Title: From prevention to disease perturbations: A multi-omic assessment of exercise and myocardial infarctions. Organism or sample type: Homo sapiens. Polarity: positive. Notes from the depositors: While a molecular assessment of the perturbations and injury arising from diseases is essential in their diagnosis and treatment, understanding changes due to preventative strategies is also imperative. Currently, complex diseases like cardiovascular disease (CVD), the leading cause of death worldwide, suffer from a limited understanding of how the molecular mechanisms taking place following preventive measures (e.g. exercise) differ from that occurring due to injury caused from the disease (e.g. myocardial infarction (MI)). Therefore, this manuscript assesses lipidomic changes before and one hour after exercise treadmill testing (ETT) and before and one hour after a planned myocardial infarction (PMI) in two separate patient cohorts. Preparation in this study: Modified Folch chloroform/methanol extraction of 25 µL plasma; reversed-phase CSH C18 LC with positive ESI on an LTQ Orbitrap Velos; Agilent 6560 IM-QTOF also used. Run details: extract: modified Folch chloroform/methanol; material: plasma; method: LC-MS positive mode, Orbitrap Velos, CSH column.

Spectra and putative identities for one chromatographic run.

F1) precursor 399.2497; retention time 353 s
98.9839   6% H4O4P+
101.0958   9% C6H13O+
119.0854   12%
120.0887   4%
124.9997   4% C2H6O4P+
135.0803   6%
136.0838   5%
143.0103   16% C2H8O5P+
199.0730   100% C6H16O5P+
207.1016   3%
208.1050   5%
209.1074   3%
243.0993   4% C8H20O6P+
299.1617   30% C12H28O6P+
What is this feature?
Formula C18H39O7P, ion [M+H]+. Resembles Tri(butoxyethyl)phosphate (CCCCOCCOP(=O)(OCCOCCCC)OCCOCCCC) but not peak for peak; possibly an isomer.

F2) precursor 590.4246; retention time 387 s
104.1067   29%
121.0646   27% C8H9O+
133.0858   100%
146.9816   7%
147.0804   15% C10H11O+
149.0959   7% C10H13O+
165.0909   35% C10H13O2+
177.1120   26%
209.1170   15% C12H17O3+
247.2056   56% C17H27O+
273.2212   7% C19H29O+
291.2317   91% C19H31O2+
531.2474   68%
532.2504   10%
What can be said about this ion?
The ion is C31H60NO9+.

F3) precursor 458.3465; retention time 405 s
121.0646   87% C8H9O+
133.0858   100%
147.0804   15% C10H11O+
149.0960   4%
163.1117   3%
165.0910   100% C10H13O2+
177.1120   16%
209.1171   41% C12H17O3+
227.1278   11% C12H19O4+
247.2056   48% C17H27O+
271.1537   10% C14H23O5+
291.2318   58%
315.1800   96% C16H27O6+
441.3210   7%
Annotation?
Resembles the [M+NH4]+ spectrum of MG 18:3 (m/z 370.2952); the precursor differs by +C4H8O2. 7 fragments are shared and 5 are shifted. Likely C25H44O6, observed as [M+NH4]+. The formula is firmer than the structure.

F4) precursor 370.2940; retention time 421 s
93.0697   2%
121.0646   62% C8H9O+
133.0858   26%
139.0753   9% C8H11O2+
147.0806   5% C10H11O+
147.1170   3%
161.1323   2%
165.0909   78% C10H13O2+
183.1011   4% C10H15O3+
209.1172   7%
227.1276   100% C12H19O4+
291.2306   3%
310.2050   11%
Best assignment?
C21H40NO4+; most likely C21H36O4 as [M+NH4]+. No structure assigned.
Chance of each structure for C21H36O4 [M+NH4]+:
- CCCCCCC(C)(C)c1ccc(OCCOCCOCCO)cc1 29%
- something else 71%

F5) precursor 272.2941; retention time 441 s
226.2531   1%
244.2634   30% C15H34NO+ loss of C2H4
254.2478   11%
272.2945   100% C17H38NO+ (precursor)
Annotation?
The ion is C17H38NO+.

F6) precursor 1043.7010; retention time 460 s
104.1069   55% C5H14NO+
105.1102   4%
124.9998   3%
184.0735   100% C5H15NO4P+
185.0770   7%
258.1104   3%
339.2897   3%
504.3454   14%
505.3488   7%
522.3561   72%
523.3586   34%
Annotation?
The ion is C52H105N2O14P2+.

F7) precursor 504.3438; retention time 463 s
124.9999   3% C2H6O4P+
163.0156   5% C5H8O4P+
166.0629   1%
181.0262   2% C5H10O5P+
184.0736   1% C5H15NO4P+
265.2528   1% C18H33O+
309.2790   1%
445.2718   17% C23H42O6P+ loss of C3H9N
446.2755   3%
504.3449   100% C26H51NO6P+ (precursor)
Annotation?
The ion is C26H51NO6P+.

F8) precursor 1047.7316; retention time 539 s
104.1067   57% C5H14NO+
105.1100   4%
124.9997   3%
184.0732   100% C5H15NO4P+
185.0767   7%
258.1100   3%
341.3047   2%
506.3600   16%
507.3634   8%
524.3705   79%
525.3736   42%
What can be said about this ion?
The ion is C52H109N2O14P2+.

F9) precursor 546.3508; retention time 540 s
104.1067   38% C5H14NO+
146.9817   11% C2H5NaO4P+
341.3050   8% C21H41O3+
487.2791   100% C23H45NaO7P+ loss of C3H9N
546.3529   4% C26H54NNaO7P+ (precursor)
Which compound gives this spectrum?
C26H54NO7P, seen as [M+Na]+: LPC 18:0.

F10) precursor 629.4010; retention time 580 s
163.0000   6% C6H4NaO4+
181.0107   14% C6H6NaO5+
199.0212   100% C6H8NaO6+
452.3614   4%
453.3698   14% C29H50NaO2+
629.4016   38% C35H58NaO8+ (precursor)
What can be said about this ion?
C35H58NaO8+; most likely C35H58O8 as [M+Na]+. No structure assigned.
Chance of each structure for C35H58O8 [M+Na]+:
- Cc1c(C)c2c(c(C)c1OC1OC(C(=O)O)C(O)C(O)C1O)CCC(C)(CCCC(C)CCCC(C)CCCC(C)C)O2 (in silico) 14%
- something else 86%

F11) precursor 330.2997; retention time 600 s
102.0548   2% C4H8NO2+
120.0654   3% C4H10NO3+
145.1043   4%
148.0968   9% C6H14NO3+
186.0580   7%
258.0973   1%
270.2787   6% C17H36NO+ loss of C2H4O2
298.2740   18% C18H36NO2+ loss of CH4O
312.2898   5% C19H38NO2+ loss of H2O
330.3003   100% C19H40NO3+ (precursor)
Best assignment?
The ion is C19H40NO3+.

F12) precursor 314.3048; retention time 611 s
100.0754   9% C5H10NO+
118.0861   3%
132.0656   3%
146.0812   4%
182.0626   2%
254.2475   2%
270.2787   12% C17H36NO+ loss of C2H4O
296.2943   78% C19H38NO+ loss of H2O
314.3046   100% C19H40NO2+ (precursor)
Which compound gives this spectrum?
C19H40NO2+; most likely C19H39NO2 as [M+H]+. No structure assigned.

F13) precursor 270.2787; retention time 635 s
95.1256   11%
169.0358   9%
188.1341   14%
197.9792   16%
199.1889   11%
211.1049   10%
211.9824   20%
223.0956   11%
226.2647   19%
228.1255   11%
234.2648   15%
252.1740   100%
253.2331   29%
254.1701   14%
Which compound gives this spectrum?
Not annotated.

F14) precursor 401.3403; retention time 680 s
97.0645   21% C6H9O+
149.0960   5% C10H13O+
177.1273   34% C12H17O+
203.1429   4% C14H19O+
207.2106   8% C15H27+
215.1431   5%
229.1586   5% C16H21O+
257.1899   8% C18H25O+
271.2056   9% C19H27O+
287.2730   6% C21H35+
325.2887   4% C24H37+ loss of C3H8O2
365.3200   20% C27H41+ loss of 2 H2O
383.3307   100% C27H43O+ loss of H2O
401.3412   84% C27H45O2+ (precursor)
Annotation?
C27H44O2, [M+H]+: 7-alpha-hydroxy-4-cholesten-3-one or an isomer (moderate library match). CC(C)CCCC(C)C1CCC2C3C(O)CC4=CC(=O)CCC4(C)C3CCC12C Alternative with the same formula: 7alpha-Hydroxy-4-cholesten-3-one (CC(C)CCCC(C)C1CCC2C3C(O)C=C4CC(=O)CCC4(C)C3CCC12C).

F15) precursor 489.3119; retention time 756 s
321.1246   21% C17H22O4P+
377.1873   100% C21H30O4P+
433.2499   27% C25H38O4P+ loss of C4H8
489.3129   2% C29H46O4P+ (precursor)
What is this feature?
C29H46O4P+; most likely C29H45O4P as [M+H]+. No structure assigned.
Chance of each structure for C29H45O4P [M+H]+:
- bis(2,4-ditert-butylphenyl) methyl phosphate, COP(=O)(Oc1ccc(C(C)(C)C)cc1C(C)(C)C)Oc1ccc(C(C)(C)C)cc1C(C)(C)C 37%
- something else 63%

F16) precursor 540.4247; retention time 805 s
115.0753   1%
169.0862   2%
197.0810   5% C10H13O4+
241.1074   1%
270.2791   57% C17H36NO+
271.2825   6%
288.2899   1%
297.1698   9% C16H25O5+
540.4258   100% C31H58NO6+ (precursor)
Which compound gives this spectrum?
Ion C31H58NO6+; neutral C31H57NO6, RDBE 4; structure open.

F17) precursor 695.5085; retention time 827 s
146.9817   11% C2H5NaO4P+
472.4507   3%
490.4615   3%
512.4427   100% C32H59NNaO2+
636.4354   38% C34H64NNaO6P+ loss of C3H9N
695.5069   4% C37H73N2NaO6P+ (precursor)
What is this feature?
C37H73N2NaO6P+; most likely C37H73N2O6P as [M+Na]+. No structure assigned.

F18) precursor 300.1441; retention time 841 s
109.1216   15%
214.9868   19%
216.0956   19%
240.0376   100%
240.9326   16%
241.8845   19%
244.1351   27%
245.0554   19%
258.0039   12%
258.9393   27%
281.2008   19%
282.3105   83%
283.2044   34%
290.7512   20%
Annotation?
No confident match or formula.

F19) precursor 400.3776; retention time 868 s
129.0694   58%
298.3098   100% C19H40NO+
299.1455   5%
300.2662   5%
382.2930   3%
Which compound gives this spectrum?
The ion is C24H50NO3+.

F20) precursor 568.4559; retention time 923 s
169.0860   2%
197.0809   5% C10H13O4+
297.1699   7% C16H25O5+
298.3102   62% C19H40NO+
299.3135   4%
316.3210   2%
568.4566   100% C33H62NO6+ (precursor)
What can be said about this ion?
Formula only (level 4): C33H61NO6, [M+H]+.

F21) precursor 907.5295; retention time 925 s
203.0527   3%
265.0085   4% C6H11NaO8P+
283.0188   100% C6H13NaO9P+
286.9900   9%
339.2891   8% C21H39O3+
441.2371   2%
625.5179   11%
647.4997   16%
665.5114   2%
907.5206   3% C47H81NaO13P+ (precursor)
Which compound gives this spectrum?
C47H81NaO13P+; most likely C47H81O13P as [M+Na]+. No structure assigned.

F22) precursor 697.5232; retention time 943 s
146.9818   17% C2H5NaO4P+
474.4671   3%
492.4774   3%
514.4591   100%
515.4626   23%
638.4523   46% C34H66NNaO6P+ loss of C3H9N
639.4553   12%
697.5261   4% C37H75N2NaO6P+ (precursor)
What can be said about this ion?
[M+Na]+ of SM 32:1;O2, C37H75N2O6P.

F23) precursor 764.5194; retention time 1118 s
91.0539   8% C7H7+
93.0696   6% C7H9+
95.0852   11% C7H11+
105.0696   6% C8H9+
109.1010   8% C8H13+
117.0697   7% C9H9+
119.0855   7% C9H11+
131.0855   10% C10H11+
145.1011   6% C11H13+
184.0734   18% C5H15NO4P+
239.2369   8% C16H31O+
313.2739   11% C19H37O3+
354.2789   7% C24H36NO+
623.5034   100% C41H67O4+
Best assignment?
The ion is C43H75NO8P+.

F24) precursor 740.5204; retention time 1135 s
91.0540   10% C7H7+
95.0853   16% C7H11+
105.0697   9% C8H9+
109.1011   11% C8H13+
119.0855   14% C9H11+
133.1012   11% C10H13+
184.0734   11% C5H15NO4P+
203.1796   18% C15H23+
239.2371   11% C16H31O+
313.2739   100% C19H37O3+
314.2772   19%
330.2793   11% C22H36NO+
599.5035   73% C39H67O4+
600.5074   36%
Best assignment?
The ion is C41H75NO8P+. Likely class: Glycerophospholipids.

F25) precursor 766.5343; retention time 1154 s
91.0539   6% C7H7+
95.0852   10% C7H11+
105.0696   5% C8H9+
109.1010   6% C8H13+
119.0854   8% C9H11+
121.1010   8% C9H13+
133.1011   7% C10H13+
135.1168   6% C10H15+
184.0732   100% C5H15NO4P+
203.1794   11% C15H23+
265.2523   8% C18H33O+
330.2796   6% C22H36NO+
339.2890   58% C21H39O3+
625.5181   66% C41H69O4+
Identity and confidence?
The ion is C43H77NO8P+. Likely class: Glycerophospholipids.

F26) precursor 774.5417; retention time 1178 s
91.0539   7% C7H7+
93.0696   8% C7H9+
95.0853   5% C7H11+
105.0697   6% C8H9+
119.0855   7% C9H11+
131.0855   7% C10H11+
133.1012   5% C10H13+
145.1011   5% C11H13+
184.0733   72% C5H15NO4P+
185.0769   15%
186.0777   7%
292.3000   18% C20H38N+
385.2738   100% C25H37O3+
390.2766   25% C20H41NO4P+
Which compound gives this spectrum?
The ion is C45H77NO7P+.

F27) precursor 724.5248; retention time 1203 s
91.0538   9% C7H7+
93.0695   8% C7H9+
95.0852   9% C7H11+
105.0696   8% C8H9+
119.0854   15% C9H11+
121.1010   9% C9H13+
129.0545   11% C6H9O3+
131.0853   8% C10H11+
133.1011   11% C10H13+
203.1793   20% C15H23+
266.2840   24% C18H36N+
269.2260   9% C20H29+
361.2733   100% C23H37O3+
364.2605   39% C18H39NO4P+
What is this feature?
The ion is C41H75NO7P+. Likely class: Glycerophospholipids.

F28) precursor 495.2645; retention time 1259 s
327.0789   13% C18H16O4P+
328.0822   3%
383.1416   57% C22H24O4P+
384.1451   15%
439.2040   100% C26H32O4P+ loss of C4H8
440.2075   31%
441.2102   3%
495.2670   80% C30H40O4P+ (precursor)
What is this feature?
The ion is C30H40O4P+. Likely class: Organic phosphoric acids and derivatives.

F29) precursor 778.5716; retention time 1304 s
91.0538   7% C7H7+
93.0695   7% C7H9+
95.0852   7% C7H11+
105.0696   5% C8H9+
107.0853   5% C8H11+
119.0854   8% C9H11+
121.1009   6% C9H13+
131.0854   6% C10H11+
133.1011   6% C10H13+
294.3151   19% C20H40N+
361.2733   9% C23H37O3+
387.2889   100% C25H39O3+
392.2921   21% C20H43NO4P+
418.3072   5% C22H45NO4P+
Annotation?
The ion is C45H81NO7P+. Likely class: Glycerophospholipids.

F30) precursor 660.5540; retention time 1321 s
95.0851   9% C7H11+
109.1010   5% C8H13+
119.0854   6% C9H11+
121.1010   9% C9H13+
133.1011   7% C10H13+
135.1168   9% C10H15+
175.1478   5% C13H19+
203.1794   14% C15H23+
265.2519   5% C18H33O+
269.2261   11% C20H29+
287.2365   10% C20H31O+
337.2742   6% C21H37O3+
339.2890   100% C21H39O3+
361.2737   9% C23H37O3+
Which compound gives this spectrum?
Best ion formula, uncertain: C41H74NO5+.

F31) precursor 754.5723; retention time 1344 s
93.0695   4% C7H9+
95.0852   8% C7H11+
107.0853   5% C8H11+
109.1010   6% C8H13+
121.1010   10% C9H13+
129.0546   8% C6H9O3+
133.1012   4%
135.1168   6% C10H15+
159.1168   5% C12H15+
205.1951   6% C15H25+
271.2418   7% C20H31+
294.3152   15% C20H40N+
363.2894   100% C23H39O3+
392.2921   28% C20H43NO4P+
Annotation?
The ion is C43H81NO7P+. Likely class: Glycerophospholipids.

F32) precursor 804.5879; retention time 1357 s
91.0539   2%
93.0696   2%
119.0855   2%
124.9996   4%
184.0733   100% C5H15NO4P+
185.0768   13%
322.3465   7% C22H44N+
385.2737   35% C25H37O3+
420.3236   9% C22H47NO4P+
Which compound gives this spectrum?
The ion is C47H83NO7P+. Likely class: Glycerophospholipids.

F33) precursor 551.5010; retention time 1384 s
95.0852   32% C7H11+
97.1008   10% C7H13+
109.1010   24% C8H13+
111.1166   4% C8H15+
123.1167   15% C9H15+
125.1324   2% C9H17+
137.1324   8% C10H17+
151.1480   3% C11H19+
165.1637   2% C12H21+
211.2054   1%
221.2265   4% C16H29+
239.2368   23% C16H31O+
495.2653   1%
551.5031   100% C35H67O4+ (precursor)
Best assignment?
The ion is C35H67O4+. Likely class: Glycerolipids.
